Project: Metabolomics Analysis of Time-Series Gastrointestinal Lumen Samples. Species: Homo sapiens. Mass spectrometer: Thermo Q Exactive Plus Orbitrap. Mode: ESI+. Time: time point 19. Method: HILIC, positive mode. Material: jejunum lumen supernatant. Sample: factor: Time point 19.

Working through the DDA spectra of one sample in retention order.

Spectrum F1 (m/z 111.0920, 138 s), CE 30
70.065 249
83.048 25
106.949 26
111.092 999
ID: Ion formula C6H11N2+; adduct and structure open.
Peak formulas, by exact mass: m/z 70.065 C4H8N+ (C2H3N lost); m/z 111.092 precursor

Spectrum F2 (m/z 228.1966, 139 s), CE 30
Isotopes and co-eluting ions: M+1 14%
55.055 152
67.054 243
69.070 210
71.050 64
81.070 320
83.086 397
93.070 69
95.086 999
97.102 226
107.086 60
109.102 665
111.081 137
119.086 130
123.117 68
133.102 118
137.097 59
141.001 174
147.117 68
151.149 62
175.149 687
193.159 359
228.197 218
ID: Ion formula C13H26NO2+; adduct and structure open.
Peak formulas, by exact mass: m/z 55.055 C4H7+ (C9H19NO2 lost); m/z 67.054 C5H7+ (C8H19NO2 lost); m/z 69.070 C5H9+ (C8H17NO2 lost); m/z 71.050 C4H7O+ (C9H19NO lost); m/z 81.070 C6H9+ (C7H17NO2 lost); m/z 83.086 C6H11+ (C7H15NO2 lost); m/z 93.070 C7H9+ (C6H17NO2 lost); m/z 95.086 C7H11+ (C6H15NO2 lost); m/z 97.102 C7H13+ (C6H13NO2 lost); m/z 107.086 C8H11+ (C5H15NO2 lost); m/z 109.102 C8H13+ (C5H13NO2 lost); m/z 111.081 C7H11O+ (C6H15NO lost); m/z 119.086 C9H11+ (C4H15NO2 lost); m/z 123.117 C9H15+ (C4H11NO2 lost); m/z 133.102 C10H13+ (C3H13NO2 lost); m/z 147.117 C11H15+ (C2H11NO2 lost); m/z 151.149 C11H19+ (C2H7NO2 lost); m/z 175.149 C13H19+ (2 H2O + NH3 lost); m/z 193.159 C13H21O+ (H2O + NH3 lost); m/z 228.197 precursor

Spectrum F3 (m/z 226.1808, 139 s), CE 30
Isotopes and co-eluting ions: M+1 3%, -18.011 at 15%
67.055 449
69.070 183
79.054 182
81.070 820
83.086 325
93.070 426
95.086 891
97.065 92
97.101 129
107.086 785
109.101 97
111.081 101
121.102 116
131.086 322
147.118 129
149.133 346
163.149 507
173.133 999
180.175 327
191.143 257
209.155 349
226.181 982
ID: Ion formula C13H24NO2+; adduct and structure open.
Peak formulas, by exact mass: m/z 67.055 C5H7+ (C8H17NO2 lost); m/z 69.070 C5H9+ (C8H15NO2 lost); m/z 79.054 C6H7+ (C7H17NO2 lost); m/z 81.070 C6H9+ (C7H15NO2 lost); m/z 83.086 C6H11+ (C7H13NO2 lost); m/z 93.070 C7H9+ (C6H15NO2 lost); m/z 95.086 C7H11+ (C6H13NO2 lost); m/z 97.065 C6H9O+ (C7H15NO lost); m/z 97.101 C7H13+ (C6H11NO2 lost); m/z 107.086 C8H11+ (C5H13NO2 lost); m/z 109.101 C8H13+ (C5H11NO2 lost); m/z 111.081 C7H11O+ (C6H13NO lost); m/z 121.102 C9H13+ (C4H11NO2 lost); m/z 131.086 C10H11+ (C3H13NO2 lost); m/z 147.118 C11H15+ (C2H9NO2 lost); m/z 149.133 C11H17+ (C2H7NO2 lost); m/z 163.149 C12H19+ (CH5NO2 lost); m/z 173.133 C13H17+ (2 H2O + NH3 lost); m/z 180.175 C12H22N+ (CH2O2 lost); m/z 191.143 C13H19O+ (H2O + NH3 lost); m/z 209.155 C13H21O2+ (NH3 lost); m/z 226.181 precursor

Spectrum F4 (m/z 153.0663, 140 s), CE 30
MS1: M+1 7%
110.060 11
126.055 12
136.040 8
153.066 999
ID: Ion C7H9N2O2+, likely [M+H]+ of C7H8N2O2; structure open.
Ranked candidates: 0.48 N1-Methyl-2-pyridone-5-carboxamide, Cn1cc(C(N)=O)ccc1=O as [M+H]+; 0.05 5-hydroxy-1-methylpyridin-1-ium-3-carboxamide, C[n+]1cc(O)cc(C(N)=O)c1 as [M]+; 0.47 something else
Peak formulas, by exact mass: m/z 110.060 C6H8NO+ (HNCO lost); m/z 126.055 C6H8NO2+ (HCN lost); m/z 136.040 C7H6NO2+ (NH3 lost); m/z 153.066 precursor

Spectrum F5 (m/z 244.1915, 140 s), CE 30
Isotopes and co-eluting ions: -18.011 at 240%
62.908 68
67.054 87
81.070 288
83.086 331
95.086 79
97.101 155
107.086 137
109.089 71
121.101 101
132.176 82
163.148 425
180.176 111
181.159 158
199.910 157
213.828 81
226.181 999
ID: Ion C13H26NO3+, likely [M+H]+ of C13H25NO3; structure open.
Ranked candidates for C13H25NO3 [M+H]+: 0.16 12-formamidododecanoic acid, O=CNCCCCCCCCCCCC(=O)O; 0.09 N-Undecanoylglycine, CCCCCCCCCCC(=O)NCC(=O)O; 0.03 13-amino-13-oxotridecanoic acid, NC(=O)CCCCCCCCCCCC(=O)O (in silico); 0.72 something else
Peak formulas, by exact mass: m/z 67.054 C5H7+ (C8H19NO3 lost); m/z 81.070 C6H9+ (C7H17NO3 lost); m/z 83.086 C6H11+ (C7H15NO3 lost); m/z 95.086 C7H11+ (C6H15NO3 lost); m/z 97.101 C7H13+ (C6H13NO3 lost); m/z 107.086 C8H11+ (C5H15NO3 lost); m/z 121.101 C9H13+ (C4H13NO3 lost); m/z 163.148 C12H19+ (CH7NO3 lost); m/z 180.176 C12H22N+ (CH2O2 + H2O lost); m/z 181.159 C12H21O+ (CH5NO2 lost); m/z 226.181 C13H24NO2+ (H2O lost)

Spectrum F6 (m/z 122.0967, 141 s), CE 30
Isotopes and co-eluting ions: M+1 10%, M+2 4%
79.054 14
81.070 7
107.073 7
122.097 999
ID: Ion formula C8H12N+; adduct and structure open.
Peak formulas, by exact mass: m/z 79.054 C6H7+ (C2H5N lost); m/z 81.070 C6H9+ (C2H3N lost); m/z 107.073 C7H9N+•; m/z 122.097 precursor

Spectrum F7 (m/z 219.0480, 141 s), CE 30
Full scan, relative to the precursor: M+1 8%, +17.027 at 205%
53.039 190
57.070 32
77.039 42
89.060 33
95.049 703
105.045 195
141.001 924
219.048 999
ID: Ion formula C12H11O2S+; adduct and structure open.
Peak formulas, by exact mass: m/z 53.039 C4H5+ (C8H6O2S lost); m/z 77.039 C6H5+ (C6H6O2S lost); m/z 95.049 C6H7O+ (C6H4OS lost); m/z 141.001 C6H5O2S+ (C6H6 lost); m/z 219.048 precursor

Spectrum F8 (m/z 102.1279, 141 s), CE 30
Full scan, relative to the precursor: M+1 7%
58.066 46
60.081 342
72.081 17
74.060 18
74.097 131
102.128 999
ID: Ion formula C6H16N+; adduct and structure open.
Peak formulas, by exact mass: m/z 58.066 C3H8N+ (C3H8 lost); m/z 60.081 C3H10N+ (C3H6 lost); m/z 72.081 C4H10N+ (C2H6 lost); m/z 74.097 C4H12N+ (C2H4 lost); m/z 102.128 precursor

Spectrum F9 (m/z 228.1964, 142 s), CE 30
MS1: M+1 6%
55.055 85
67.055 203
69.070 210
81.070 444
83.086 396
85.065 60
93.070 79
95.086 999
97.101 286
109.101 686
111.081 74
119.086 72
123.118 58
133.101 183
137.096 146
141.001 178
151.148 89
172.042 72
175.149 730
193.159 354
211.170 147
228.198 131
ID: Ion formula C13H26NO2+; adduct and structure open.
Peak formulas, by exact mass: m/z 55.055 C4H7+ (C9H19NO2 lost); m/z 67.055 C5H7+ (C8H19NO2 lost); m/z 69.070 C5H9+ (C8H17NO2 lost); m/z 81.070 C6H9+ (C7H17NO2 lost); m/z 83.086 C6H11+ (C7H15NO2 lost); m/z 85.065 C5H9O+ (C8H17NO lost); m/z 93.070 C7H9+ (C6H17NO2 lost); m/z 95.086 C7H11+ (C6H15NO2 lost); m/z 97.101 C7H13+ (C6H13NO2 lost); m/z 109.101 C8H13+ (C5H13NO2 lost); m/z 111.081 C7H11O+ (C6H15NO lost); m/z 119.086 C9H11+ (C4H15NO2 lost); m/z 123.118 C9H15+ (C4H11NO2 lost); m/z 133.101 C10H13+ (C3H13NO2 lost); m/z 151.148 C11H19+ (C2H7NO2 lost); m/z 175.149 C13H19+ (2 H2O + NH3 lost); m/z 193.159 C13H21O+ (H2O + NH3 lost); m/z 211.170 C13H23O2+ (NH3 lost); m/z 228.198 precursor

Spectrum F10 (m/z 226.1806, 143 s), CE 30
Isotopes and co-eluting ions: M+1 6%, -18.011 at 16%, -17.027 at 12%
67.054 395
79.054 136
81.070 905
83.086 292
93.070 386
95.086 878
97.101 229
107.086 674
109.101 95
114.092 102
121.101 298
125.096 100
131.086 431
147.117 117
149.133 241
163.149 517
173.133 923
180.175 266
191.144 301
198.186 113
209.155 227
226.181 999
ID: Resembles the [M+H-H2O]+ spectrum of Brassylic acid (O=C(O)CCCCCCCCCCCC(=O)O, m/z 227.1642); the precursor differs by +HN -O. That gives C13H24NO2+. Likely change: O replaced by NH (such as acid to amide). The link is tentative. Possibly an in-source product of F5.
Peak formulas, by exact mass: m/z 79.054 C6H7+ (C7H17NO2 lost); m/z 81.070 C6H9+ (C7H15NO2 lost); m/z 83.086 C6H11+ (C7H13NO2 lost); m/z 93.070 C7H9+ (C6H15NO2 lost); m/z 95.086 C7H11+ (C6H13NO2 lost); m/z 97.101 C7H13+ (C6H11NO2 lost); m/z 107.086 C8H11+ (C5H13NO2 lost); m/z 109.101 C8H13+ (C5H11NO2 lost); m/z 114.092 C6H12NO+ (C7H12O lost); m/z 121.101 C9H13+ (C4H11NO2 lost); m/z 125.096 C8H13O+ (C5H11NO lost); m/z 131.086 C10H11+ (C3H13NO2 lost); m/z 147.117 C11H15+ (C2H9NO2 lost); m/z 149.133 C11H17+ (C2H7NO2 lost); m/z 163.149 C12H19+ (CH5NO2 lost); m/z 173.133 C13H17+ (2 H2O + NH3 lost); m/z 180.175 C12H22N+ (CH2O2 lost); m/z 191.144 C13H19O+ (H2O + NH3 lost); m/z 209.155 C13H21O2+ (NH3 lost); m/z 226.181 precursor

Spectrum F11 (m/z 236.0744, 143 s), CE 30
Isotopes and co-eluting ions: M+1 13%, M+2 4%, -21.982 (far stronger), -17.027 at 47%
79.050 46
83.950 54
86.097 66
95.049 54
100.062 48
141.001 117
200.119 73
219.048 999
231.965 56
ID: [M+NH4]+ of C12H10O2S: Diphenylsulfone, O=S(=O)(c1ccccc1)c1ccccc1.
Ranked candidates for C12H10O2S [M+NH4]+: 0.93 Diphenylsulfone, O=S(=O)(c1ccccc1)c1ccccc1; 0.07 something else
Peak formulas, by exact mass: m/z 95.049 C6H7O+ (C6H7NOS lost); m/z 141.001 C6H5O2S+ from *S(=O)(=O)c1ccccc1; m/z 219.048 C12H11O2S+ (NH3 lost)

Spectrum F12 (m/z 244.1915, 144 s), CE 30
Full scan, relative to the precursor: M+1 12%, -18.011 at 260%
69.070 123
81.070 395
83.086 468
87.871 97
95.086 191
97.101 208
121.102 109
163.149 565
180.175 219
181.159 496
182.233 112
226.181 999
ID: Ion C13H26NO3+, likely [M+H]+ of C13H25NO3; structure open.
Ranked candidates for C13H25NO3 [M+H]+: 0.16 12-formamidododecanoic acid, O=CNCCCCCCCCCCCC(=O)O; 0.09 N-Undecanoylglycine, CCCCCCCCCCC(=O)NCC(=O)O; 0.03 13-amino-13-oxotridecanoic acid, NC(=O)CCCCCCCCCCCC(=O)O (in silico); 0.72 something else
Peak formulas, by exact mass: m/z 69.070 C5H9+ (C8H17NO3 lost); m/z 81.070 C6H9+ (C7H17NO3 lost); m/z 83.086 C6H11+ (C7H15NO3 lost); m/z 95.086 C7H11+ (C6H15NO3 lost); m/z 97.101 C7H13+ (C6H13NO3 lost); m/z 121.102 C9H13+ (C4H13NO3 lost); m/z 163.149 C12H19+ (CH7NO3 lost); m/z 180.175 C12H22N+ (CH2O2 + H2O lost); m/z 181.159 C12H21O+ (CH5NO2 lost); m/z 226.181 C13H24NO2+ (H2O lost)

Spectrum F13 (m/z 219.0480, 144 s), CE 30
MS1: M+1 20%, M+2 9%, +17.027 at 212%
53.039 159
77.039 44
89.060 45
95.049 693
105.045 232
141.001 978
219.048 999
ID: Ion formula C12H11O2S+; adduct and structure open.
Peak formulas, by exact mass: m/z 53.039 C4H5+ (C8H6O2S lost); m/z 77.039 C6H5+ (C6H6O2S lost); m/z 95.049 C6H7O+ (C6H4OS lost); m/z 141.001 C6H5O2S+ (C6H6 lost); m/z 219.048 precursor

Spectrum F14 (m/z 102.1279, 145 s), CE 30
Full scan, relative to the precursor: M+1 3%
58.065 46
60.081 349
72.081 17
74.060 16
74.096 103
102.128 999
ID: Ion formula C6H16N+; adduct and structure open.
Peak formulas, by exact mass: m/z 58.065 C3H8N+ (C3H8 lost); m/z 60.081 C3H10N+ (C3H6 lost); m/z 72.081 C4H10N+ (C2H6 lost); m/z 74.096 C4H12N+ (C2H4 lost); m/z 102.128 precursor

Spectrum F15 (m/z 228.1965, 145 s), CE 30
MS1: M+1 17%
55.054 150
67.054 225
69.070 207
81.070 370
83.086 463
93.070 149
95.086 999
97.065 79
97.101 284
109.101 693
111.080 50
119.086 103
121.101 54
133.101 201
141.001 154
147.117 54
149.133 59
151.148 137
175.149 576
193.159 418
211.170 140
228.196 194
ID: Ion formula C13H26NO2+; adduct and structure open. Likely class: Fatty Acyls.
Peak formulas, by exact mass: m/z 55.054 C4H7+ (C9H19NO2 lost); m/z 67.054 C5H7+ (C8H19NO2 lost); m/z 69.070 C5H9+ (C8H17NO2 lost); m/z 81.070 C6H9+ (C7H17NO2 lost); m/z 83.086 C6H11+ (C7H15NO2 lost); m/z 93.070 C7H9+ (C6H17NO2 lost); m/z 95.086 C7H11+ (C6H15NO2 lost); m/z 97.065 C6H9O+ (C7H17NO lost); m/z 97.101 C7H13+ (C6H13NO2 lost); m/z 109.101 C8H13+ (C5H13NO2 lost); m/z 111.080 C7H11O+ (C6H15NO lost); m/z 119.086 C9H11+ (C4H15NO2 lost); m/z 121.101 C9H13+ (C4H13NO2 lost); m/z 133.101 C10H13+ (C3H13NO2 lost); m/z 147.117 C11H15+ (C2H11NO2 lost); m/z 149.133 C11H17+ (C2H9NO2 lost); m/z 151.148 C11H19+ (C2H7NO2 lost); m/z 175.149 C13H19+ (2 H2O + NH3 lost); m/z 193.159 C13H21O+ (H2O + NH3 lost); m/z 211.170 C13H23O2+ (NH3 lost); m/z 228.196 precursor

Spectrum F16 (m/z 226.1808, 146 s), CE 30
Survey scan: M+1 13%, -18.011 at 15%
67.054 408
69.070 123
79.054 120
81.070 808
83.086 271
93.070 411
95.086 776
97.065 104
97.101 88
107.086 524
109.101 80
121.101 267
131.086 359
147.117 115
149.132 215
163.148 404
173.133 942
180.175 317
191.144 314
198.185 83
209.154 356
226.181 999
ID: Ion formula C13H24NO2+; adduct and structure open.
Peak formulas, by exact mass: m/z 67.054 C5H7+ (C8H17NO2 lost); m/z 69.070 C5H9+ (C8H15NO2 lost); m/z 79.054 C6H7+ (C7H17NO2 lost); m/z 81.070 C6H9+ (C7H15NO2 lost); m/z 83.086 C6H11+ (C7H13NO2 lost); m/z 93.070 C7H9+ (C6H15NO2 lost); m/z 95.086 C7H11+ (C6H13NO2 lost); m/z 97.065 C6H9O+ (C7H15NO lost); m/z 97.101 C7H13+ (C6H11NO2 lost); m/z 107.086 C8H11+ (C5H13NO2 lost); m/z 109.101 C8H13+ (C5H11NO2 lost); m/z 121.101 C9H13+ (C4H11NO2 lost); m/z 131.086 C10H11+ (C3H13NO2 lost); m/z 147.117 C11H15+ (C2H9NO2 lost); m/z 149.132 C11H17+ (C2H7NO2 lost); m/z 163.148 C12H19+ (CH5NO2 lost); m/z 173.133 C13H17+ (2 H2O + NH3 lost); m/z 180.175 C12H22N+ (CH2O2 lost); m/z 191.144 C13H19O+ (H2O + NH3 lost); m/z 209.154 C13H21O2+ (NH3 lost); m/z 226.181 precursor

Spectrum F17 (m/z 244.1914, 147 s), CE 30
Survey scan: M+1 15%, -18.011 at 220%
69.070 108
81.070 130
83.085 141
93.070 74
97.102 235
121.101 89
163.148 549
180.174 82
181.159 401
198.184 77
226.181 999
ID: Ion C13H26NO3+, likely [M+H]+ of C13H25NO3; structure open.
Ranked candidates for C13H25NO3 [M+H]+: 0.16 12-formamidododecanoic acid, O=CNCCCCCCCCCCCC(=O)O; 0.09 N-Undecanoylglycine, CCCCCCCCCCC(=O)NCC(=O)O; 0.03 13-amino-13-oxotridecanoic acid, NC(=O)CCCCCCCCCCCC(=O)O (in silico); 0.72 something else
Peak formulas, by exact mass: m/z 69.070 C5H9+ (C8H17NO3 lost); m/z 81.070 C6H9+ (C7H17NO3 lost); m/z 83.085 C6H11+ (C7H15NO3 lost); m/z 93.070 C7H9+ (C6H17NO3 lost); m/z 97.102 C7H13+ (C6H13NO3 lost); m/z 121.101 C9H13+ (C4H13NO3 lost); m/z 163.148 C12H19+ (CH7NO3 lost); m/z 180.174 C12H22N+ (CH2O2 + H2O lost); m/z 181.159 C12H21O+ (CH5NO2 lost); m/z 226.181 C13H24NO2+ (H2O lost)

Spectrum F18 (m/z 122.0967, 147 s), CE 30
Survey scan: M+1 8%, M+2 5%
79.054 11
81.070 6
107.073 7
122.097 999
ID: Ion formula C8H12N+; adduct and structure open.
Peak formulas, by exact mass: m/z 79.054 C6H7+ (C2H5N lost); m/z 81.070 C6H9+ (C2H3N lost); m/z 107.073 C7H9N+•; m/z 122.097 precursor

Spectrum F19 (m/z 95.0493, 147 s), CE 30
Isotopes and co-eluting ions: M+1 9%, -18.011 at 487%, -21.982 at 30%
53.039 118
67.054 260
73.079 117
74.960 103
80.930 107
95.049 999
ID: Ion formula C6H7O+; adduct and structure open.
Peak formulas, by exact mass: m/z 53.039 C4H5+ (C2H2O lost); m/z 67.054 C5H7+ (CO lost); m/z 95.049 precursor

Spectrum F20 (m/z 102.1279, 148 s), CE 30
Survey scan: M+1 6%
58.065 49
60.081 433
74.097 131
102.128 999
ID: Ion formula C6H16N+; adduct and structure open.
Peak formulas, by exact mass: m/z 58.065 C3H8N+ (C3H8 lost); m/z 60.081 C3H10N+ (C3H6 lost); m/z 74.097 C4H12N+ (C2H4 lost); m/z 102.128 precursor

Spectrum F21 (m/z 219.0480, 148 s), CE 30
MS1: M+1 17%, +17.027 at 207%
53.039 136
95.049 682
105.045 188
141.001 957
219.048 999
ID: Ion C12H11O2S+, likely [M+H]+ of C12H10O2S; structure open.
Ranked candidates for C12H10O2S [M+H]+: 0.45 Diphenylsulfone, O=S(=O)(c1ccccc1)c1ccccc1; 0.55 something else
Peak formulas, by exact mass: m/z 53.039 C4H5+ (C8H6O2S lost); m/z 95.049 C6H7O+ (C6H4OS lost); m/z 141.001 C6H5O2S+ (C6H6 lost); m/z 219.048 precursor

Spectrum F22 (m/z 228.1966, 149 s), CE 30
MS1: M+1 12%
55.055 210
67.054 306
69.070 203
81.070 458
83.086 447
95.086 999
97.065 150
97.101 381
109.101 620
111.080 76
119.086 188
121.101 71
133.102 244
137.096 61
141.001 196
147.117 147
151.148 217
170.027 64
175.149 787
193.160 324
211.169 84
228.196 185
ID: Ion formula C13H26NO2+; adduct and structure open.
Peak formulas, by exact mass: m/z 55.055 C4H7+ (C9H19NO2 lost); m/z 67.054 C5H7+ (C8H19NO2 lost); m/z 69.070 C5H9+ (C8H17NO2 lost); m/z 81.070 C6H9+ (C7H17NO2 lost); m/z 83.086 C6H11+ (C7H15NO2 lost); m/z 95.086 C7H11+ (C6H15NO2 lost); m/z 97.065 C6H9O+ (C7H17NO lost); m/z 97.101 C7H13+ (C6H13NO2 lost); m/z 109.101 C8H13+ (C5H13NO2 lost); m/z 111.080 C7H11O+ (C6H15NO lost); m/z 119.086 C9H11+ (C4H15NO2 lost); m/z 121.101 C9H13+ (C4H13NO2 lost); m/z 133.102 C10H13+ (C3H13NO2 lost); m/z 147.117 C11H15+ (C2H11NO2 lost); m/z 151.148 C11H19+ (C2H7NO2 lost); m/z 175.149 C13H19+ (2 H2O + NH3 lost); m/z 193.160 C13H21O+ (H2O + NH3 lost); m/z 211.169 C13H23O2+ (NH3 lost); m/z 228.196 precursor

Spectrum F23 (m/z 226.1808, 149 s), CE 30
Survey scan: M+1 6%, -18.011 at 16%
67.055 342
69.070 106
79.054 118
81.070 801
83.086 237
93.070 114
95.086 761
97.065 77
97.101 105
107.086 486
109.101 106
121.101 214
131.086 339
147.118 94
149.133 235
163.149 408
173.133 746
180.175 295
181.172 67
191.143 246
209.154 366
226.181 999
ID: Ion formula C13H24NO2+; adduct and structure open.
Peak formulas, by exact mass: m/z 67.055 C5H7+ (C8H17NO2 lost); m/z 69.070 C5H9+ (C8H15NO2 lost); m/z 79.054 C6H7+ (C7H17NO2 lost); m/z 81.070 C6H9+ (C7H15NO2 lost); m/z 83.086 C6H11+ (C7H13NO2 lost); m/z 93.070 C7H9+ (C6H15NO2 lost); m/z 95.086 C7H11+ (C6H13NO2 lost); m/z 97.065 C6H9O+ (C7H15NO lost); m/z 97.101 C7H13+ (C6H11NO2 lost); m/z 107.086 C8H11+ (C5H13NO2 lost); m/z 109.101 C8H13+ (C5H11NO2 lost); m/z 121.101 C9H13+ (C4H11NO2 lost); m/z 131.086 C10H11+ (C3H13NO2 lost); m/z 147.118 C11H15+ (C2H9NO2 lost); m/z 149.133 C11H17+ (C2H7NO2 lost); m/z 163.149 C12H19+ (CH5NO2 lost); m/z 173.133 C13H17+ (2 H2O + NH3 lost); m/z 180.175 C12H22N+ (CH2O2 lost); m/z 191.143 C13H19O+ (H2O + NH3 lost); m/z 209.154 C13H21O2+ (NH3 lost); m/z 226.181 precursor

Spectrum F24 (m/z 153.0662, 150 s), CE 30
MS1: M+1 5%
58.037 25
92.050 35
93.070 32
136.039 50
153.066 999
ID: [M+H]+ of C7H8N2O2: N1-Methyl-4-pyridone-3-carboxamide, Cn1ccc(=O)c(C(N)=O)c1.
Ranked candidates for C7H8N2O2 [M+H]+: 0.90 N1-Methyl-4-pyridone-3-carboxamide, Cn1ccc(=O)c(C(N)=O)c1; 0.10 something else
Peak formulas, by exact mass: m/z 92.050 C6H6N+ (CH3NO2 lost); m/z 136.039 C7H6NO2+ (NH3 lost); m/z 153.066 precursor

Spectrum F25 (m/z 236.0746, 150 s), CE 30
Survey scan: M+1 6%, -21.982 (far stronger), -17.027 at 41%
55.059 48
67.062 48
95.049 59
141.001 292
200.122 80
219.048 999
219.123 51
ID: [M+NH4]+ of C12H10O2S: Diphenylsulfone, O=S(=O)(c1ccccc1)c1ccccc1.
Ranked candidates for C12H10O2S [M+NH4]+: 0.95 Diphenylsulfone, O=S(=O)(c1ccccc1)c1ccccc1; 0.05 something else
Peak formulas, by exact mass: m/z 95.049 C6H7O+ (C6H7NOS lost); m/z 141.001 C6H5O2S+ from *S(=O)(=O)c1ccccc1; m/z 219.048 C12H11O2S+ (NH3 lost)
